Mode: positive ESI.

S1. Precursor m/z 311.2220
- Tall, >50%: 293.2106 [C18H29O3+ loss of H2O] 275.2000 [C18H27O2+ loss of 2 H2O] 99.0808 [C6H11O+] 95.0859 [C7H11+]
- Medium, 10-50%: 109.1015 [C8H13+] 155.1065 [C9H15O2+] 81.0704 [C6H9+] 295.2263 93.0703 [C7H9+] 151.1117 [C10H15O+]
-> Composition C18H31O4+; not identified further. Estimated probability 1.00. Retention 4.2 min.

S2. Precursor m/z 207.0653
- Tall, >50%: 207.0651 [C11H11O4+ precursor]
- Medium, 10-50%: 179.0702 [C10H11O3+ loss of CO] 149.0597 [C9H9O2+ loss of C2H2O2] 164.0467 [C9H8O3+•] 147.0440 [C9H7O2+ loss of C2H4O2] 119.0494 [C8H7O+ loss of C3H4O3] 121.0650 [C8H9O+ loss of C3H2O3] 151.0753 [C9H11O2+ loss of C2O2] 177.0546 [C10H9O3+ loss of CH2O] 192.0415 [C10H8O4+•]
-> Composition C11H11O4+; not identified further. Estimated probability 1.00. Retention 4.0 min.

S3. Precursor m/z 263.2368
- Tall, >50%: 95.0860 [C7H11+] 263.2367 [C18H31O+ precursor] 81.0705 [C6H9+] 109.1015 [C8H13+] 245.2262 [C18H29+ loss of H2O]
- Medium, 10-50%: 147.0804 195.1016 121.1013 165.0910 123.1170 [C9H15+]
-> Composition C18H31O+; not identified further. Estimated probability 1.00. Retention 5.1 min.

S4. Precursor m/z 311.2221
- Tall, >50%: 99.0445 [C5H7O2+] 95.0860 [C7H11+] 125.0961 81.0704 [C6H9+] 93.0703 [C7H9+]
- Medium, 10-50%: 123.0806 293.2162 109.1014 [C8H13+] 107.0859 [C8H11+] 121.1014
-> Composition C18H31O4+; not identified further. Estimated probability 1.00. Retention 4.8 min.
Chance of each structure for C18H30O4 [M+H]+: 0.08 Sterebin A, CC(=O)C=CC1C(C)(O)C(O)C(O)C2C(C)(C)CCCC21C; 0.92 not listed

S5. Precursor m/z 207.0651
- Tall, >50%: 207.0652 [C11H11O4+ precursor]
- Medium, 10-50%: 179.0702 [C10H11O3+ loss of CO] 149.0597 [C9H9O2+ loss of C2H2O2] 189.1273 149.0960 147.0440 [C9H7O2+ loss of C2H4O2] 164.0467 [C9H8O3+•] 121.0650 [C8H9O+ loss of C3H2O3] 119.0494 [C8H7O+ loss of C3H4O3] 151.0754 [C9H11O2+ loss of C2O2]
-> Composition C11H11O4+; not identified further. Estimated probability 0.99. Retention 4.1 min.
Chance of each structure for C11H12O5 [M+H-H2O]+: 0.07 4-(hydroxymethyl)-5,7-dimethoxy-3H-2-benzofuran-1-one, COc1cc(OC)c2c(c1CO)COC2=O; 0.04 COc1cc(OC)c2c(c1C)C(O)OC2=O (in silico); 0.89 not listed

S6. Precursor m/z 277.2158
- Tall, >50%: 277.2161 [C18H29O2+ precursor]
- Medium, 10-50%: 81.0705 [C6H9+] 164.0705 95.0860 [C7H11+] 93.0704 [C7H9+] 107.0859 [C8H11+] 118.0654 121.1014 135.1169 [C10H15+] 105.0702 [C8H9+]
-> Composition C18H29O2+; not identified further. Estimated probability 1.00. Retention 4.9 min.

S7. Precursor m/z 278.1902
- Tall, >50%: 278.1901 [C20H24N+ precursor]
- Medium, 10-50%: 233.1324 [C18H17+ loss of C2H7N] 91.0547 [C7H7+] 105.0702 [C8H9+] 117.0701 [C9H9+] 149.0234 191.0853 [C15H11+ loss of C5H13N]
- Short, <10%: 84.0814 [C5H10N+] 109.0650 234.1396 [C18H18+•]
-> Composition C20H24N+; not identified further. Estimated probability 1.00. Retention 4.1 min.

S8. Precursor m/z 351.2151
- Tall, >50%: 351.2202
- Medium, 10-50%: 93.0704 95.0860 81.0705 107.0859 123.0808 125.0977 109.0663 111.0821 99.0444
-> Unknown. Retention 4.4 min.

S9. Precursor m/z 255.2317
- Tall, >50%: 83.0861 [C6H11+] 219.2107 [C16H27+ loss of 2 H2O] 95.0860 [C7H11+] 81.0705 [C6H9+] 97.1016 [C7H13+] 135.1168 [C10H15+] 121.1013 149.1325 109.1015 [C8H13+] 107.0858 [C8H11+]
-> Composition C16H31O2+; not identified further. Estimated probability 1.00. Retention 5.2 min.

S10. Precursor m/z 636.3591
- Tall, >50%: 227.1274 [C12H19O4+] 189.1120 [C9H17O4+] 125.0962
- Medium, 10-50%: 97.1016 [C7H13+] 431.2268 [C21H35O9+] 413.2173 [C21H33O8+] 95.0860 [C7H11+] 555.3168 [C29H47O10+ loss of CH7NO3] 213.1152 [C14H15NO+•] 245.1422 [C15H19NO2+•]
-> Composition C30H54NO13+; not identified further. Estimated probability 0.98. Retention 4.5 min.

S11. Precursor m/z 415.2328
- Tall, >50%: 125.0962 97.1016 [C7H13+] 189.1121 [C9H17O4+] 415.2327 [C21H35O8+ precursor]
- Medium, 10-50%: 227.1277 [C12H19O4+] 83.0861 [C6H11+] 107.0859 [C8H11+] 171.1015 [C9H15O3+] 397.2216 [C21H33O7+ loss of H2O] 126.0996
-> Composition C21H35O8+; not identified further. Estimated probability 0.94. Retention 4.1 min.

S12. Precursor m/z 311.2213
- Tall, >50%: 155.1066 [C9H15O2+] 293.2104 [C18H29O3+ loss of H2O] 95.0860 [C7H11+] 127.1118 [C8H15O+] 109.1015 [C8H13+] 99.0455 81.0704 [C6H9+] 93.0704 [C7H9+] 275.2004 [C18H27O2+ loss of 2 H2O] 107.0859 [C8H11+]
-> Composition C18H31O4+; not identified further. Estimated probability 1.00. Retention 4.7 min.

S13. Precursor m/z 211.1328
- Tall, >50%: 81.0341 [C5H5O+] 193.1222 [C12H17O2+ loss of H2O] 149.0597 [C9H9O2+ loss of C3H10O]
- Medium, 10-50%: 211.1361 95.0496 [C6H7O+] 105.0338 [C7H5O+] 83.0861 [C6H11+] 99.0445 [C5H7O2+] 175.1117 [C12H15O+ loss of 2 H2O] 133.1012 [C10H13+ loss of C2H6O3]
-> Composition C12H19O3+; not identified further. Estimated probability 1.00. Retention 4.1 min.

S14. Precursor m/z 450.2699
- Tall, >50%: 227.1276 [C12H19O4+] 415.2323 [C21H35O8+ loss of H2O + NH3] 189.1120 [C9H17O4+] 245.1381 [C12H21O5+]
- Medium, 10-50%: 125.0962 97.1016 [C7H13+] 397.2219 [C21H33O7+ loss of 2 H2O + NH3] 416.2356 228.1310
- Short, <10%: 171.1014 [C9H15O3+]
-> Best ion formula, uncertain: C21H40NO9+. Retention 4.0 min.

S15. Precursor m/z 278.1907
- Tall, >50%: 278.1902 [C20H24N+ precursor]
- Medium, 10-50%: 233.1325 [C18H17+ loss of C2H7N] 91.0547 [C7H7+] 105.0703 [C8H9+] 236.1466 117.0701 [C9H9+] 149.0233 219.0566 191.0884 261.1891
-> Composition C20H24N+; not identified further. Estimated probability 0.99. Retention 4.2 min.

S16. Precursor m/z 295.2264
- Tall, >50%: 133.0648 [C9H9O+]
- Medium, 10-50%: 277.2205 81.0705 [C6H9+] 95.0860 [C7H11+] 109.1015 [C8H13+] 107.0859 [C8H11+] 93.0703 [C7H9+] 125.0962 151.1117 [C10H15O+] 121.1013
-> Likely formula C18H30O3 ([M+H]+, ion C18H31O3+). Estimated probability 0.92. Retention 4.8 min.

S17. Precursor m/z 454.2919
- Tall, >50%: 313.2733 [C19H37O3+]
- Medium, 10-50%: 314.2767 282.2788 [C18H36NO+] 95.0859 [C7H11+] 109.1015 [C8H13+] 81.0704 [C6H9+] 93.0703 [C7H9+]
- Short, <10%: 123.1170 [C9H15+] 107.0859 [C8H11+] 121.1013
-> lysophosphatidylethanolamine; LPE 16:0; C21H44NO7P; [M+H]+. Retention 5.2 min.

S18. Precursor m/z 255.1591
- Tall, >50%: 195.1379 [C12H19O2+ loss of C2H4O2]
- Medium, 10-50%: 227.1277 [C12H19O4+ loss of C2H4] 181.1221 [C11H17O2+ loss of C3H6O2] 153.1273 [C10H17O+] 163.1116 [C11H15O+ loss of C3H8O3] 111.0443 [C6H7O2+] 191.1065 [C12H15O2+ loss of C2H8O2] 109.1014 [C8H13+] 135.1169 [C10H15+] 111.0820
-> Composition C14H23O4+; not identified further. Estimated probability 1.00. Retention 4.2 min.

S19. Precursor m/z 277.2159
- Tall, >50%: 121.1013 95.0859 [C7H11+] 81.0705 [C6H9+] 177.1637 [C13H21+] 107.0858 [C8H11+] 109.1015 [C8H13+] 125.0962 93.0704 [C7H9+] 135.1169 [C10H15+] 233.1324
-> Composition C18H29O2+; not identified further. Estimated probability 1.00. Retention 4.5 min.

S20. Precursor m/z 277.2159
- Tall, >50%: 93.0703 [C7H9+] 277.2162 [C18H29O2+ precursor] 135.1168 [C10H15+] 121.1013 107.0858 [C8H11+] 95.0860 [C7H11+] 81.0704 [C6H9+] 79.0548 [C6H7+]
- Medium, 10-50%: 149.1345 109.1015 [C8H13+]
-> Composition C18H29O2+; not identified further. Estimated probability 1.00. Retention 5.1 min.

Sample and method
Sample origin: Homo sapiens
MS platform: Q Exactive
Sample: material: skin swab
Project: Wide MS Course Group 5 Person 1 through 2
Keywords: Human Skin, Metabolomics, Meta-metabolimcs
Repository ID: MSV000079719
